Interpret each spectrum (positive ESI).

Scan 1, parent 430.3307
strong (>30%): 120.082 [C8H10N+] 166.086 [C9H12NO2+]
medium (5-30%): 103.057 120.109 121.084 141.005 149.058 [C9H9O2+] 167.090
weak (<5%): 79.091 93.074 104.061 119.880 123.006 128.072 131.048 [C9H7O+] 132.046 132.060 133.937 135.081 135.115 [C10H15+] 149.102 154.980 163.147 168.074 173.027 175.149 187.031 223.125 238.166 287.092 349.194 387.310 411.352 412.183 427.335 430.325
Interpretation: Likely formula C27H43NO3 ([M+H]+, ion C27H44NO3+). Likely class: Carboxylic acids and derivatives. (p = 0.95). tR 12.5 min.

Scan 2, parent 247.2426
strong (>30%): 93.071 [C7H9+] 107.086 [C8H11+] 121.101 [C9H13+] 135.117 [C10H15+] 149.133 [C11H17+ loss of C7H14] 163.150 [C12H19+ loss of C6H12] 247.240 [C18H31+ (precursor)]
medium (5-30%): 75.050 91.055 [C7H7+] 92.055 95.087 [C7H11+] 96.087 103.059 105.072 105.091 106.073 108.088 109.103 [C8H13+] 122.104 123.116 [C9H15+] 126.056 133.097 136.097 136.125 137.134 [C10H17+] 145.106 148.110 148.900 150.133 165.195 167.914 177.165 [C13H21+ loss of C5H10] 179.184 191.176 205.198 [C15H25+ loss of C3H6] 217.206
Interpretation: The ion is C18H31+. (p = 1.00). tR 10.3 min.

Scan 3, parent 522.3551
strong (>30%): 104.109 [C5H14NO+] 184.074
medium (5-30%): 124.999 [C2H6O4P+] 128.107 [C7H14NO+] 155.013 166.065 [C12H8N+] 185.080 186.080 245.148 339.285 [C21H39O3+] 340.286 [C20H38NO3+] 505.348 522.357 [C26H53NO7P+ (precursor)]
weak (<5%): 46.075 95.092 105.111 132.069 134.038 135.115 156.079 [C4H15NO3P+] 163.015 168.889 180.829 248.174 260.059 297.995 299.067 302.110 308.291 331.246 343.231 345.191 353.289 359.244 379.802 504.353
Interpretation: The ion is C26H53NO7P+. Likely class: Glycerophospholipids. (p = 0.99). tR 9.4 min.

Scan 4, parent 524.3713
strong (>30%): 184.073 [C5H15NO4P+] 341.305 [C21H41O3+]
medium (5-30%): 95.088 98.989 104.109 [C5H14NO+] 125.001 [C2H6O4P+] 136.933 155.010 [C3H8O5P+] 166.064 185.078 301.140 [C11H26O7P+] 342.308 354.298 [C21H40NO3+] 355.301 [C25H39O+] 506.365 [C26H53NO6P+ loss of H2O] 524.368 [C26H55NO7P+ (precursor)]
weak (<5%): 110.107 111.113 121.996 145.116 149.893 156.106 173.020 186.078 196.042 202.042 226.930 255.089 258.115 260.054 267.267 [C18H35O+] 288.124 378.197 381.257 420.722 441.347
Interpretation: The ion is C26H55NO7P+. Likely class: Glycerophospholipids. (p = 1.00). tR 10.2 min.

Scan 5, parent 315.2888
strong (>30%): 107.085 [C8H11+] 121.102 [C9H13+] 135.117 [C10H15+] 149.134 [C11H17+] 177.165 247.241 [C18H31+ loss of CH8O3]
medium (5-30%): 50.975 64.945 84.911 91.056 [C7H7+] 95.088 97.067 97.104 101.061 [C5H9O2+] 105.071 [C8H9+] 109.102 [C8H13+] 111.080 [C7H11O+] 139.111 [C9H15O+] 140.119 145.111 150.135 153.126 [C10H17O+] 163.148 [C12H19+] 164.153 165.162 [C12H21+] 167.146 169.155 191.176 193.104 205.196 209.195 213.187 [C13H25O2+] 216.181 219.214 265.254 [C18H33O+ loss of CH6O2] 313.219
Interpretation: Likely formula C19H38O3 ([M+H]+, ion C19H39O3+). Likely class: Fatty Acyls. (p = 0.93). tR 12.0 min.

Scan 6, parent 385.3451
strong (>30%): 97.066 [C6H9O+] 109.066 [C7H9O+] 385.344 [C27H45O+ (precursor)]
medium (5-30%): 105.067 107.086 [C8H11+] 109.103 [C8H13+] 111.070 119.085 [C9H11+] 121.101 [C9H13+] 123.085 133.101 [C10H13+] 135.118 [C10H15+] 137.129 145.103 147.119 149.134 [C11H17+] 159.115 161.131 [C12H17+] 163.149 [C12H19+] 175.144 177.162 [C13H21+] 187.149 [C14H19+] 191.184 193.194 [C14H25+] 199.148 [C15H19+] 201.163 [C15H21+] 211.825 214.166 215.177 217.154 241.191 255.213 [C19H27+] 261.230 303.302 [C22H39+ loss of C5H6O] 316.306 383.445
Interpretation: The ion is C27H45O+. Likely class: Steroids and steroid derivatives. (p = 0.98). tR 14.7 min.

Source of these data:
Organism: Homo sapiens
Instrument: maXis
Study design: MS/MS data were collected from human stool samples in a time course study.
Material: stool
Method: maXis instrument, MS/MS
Data set: Human Stool Study from Human Stool
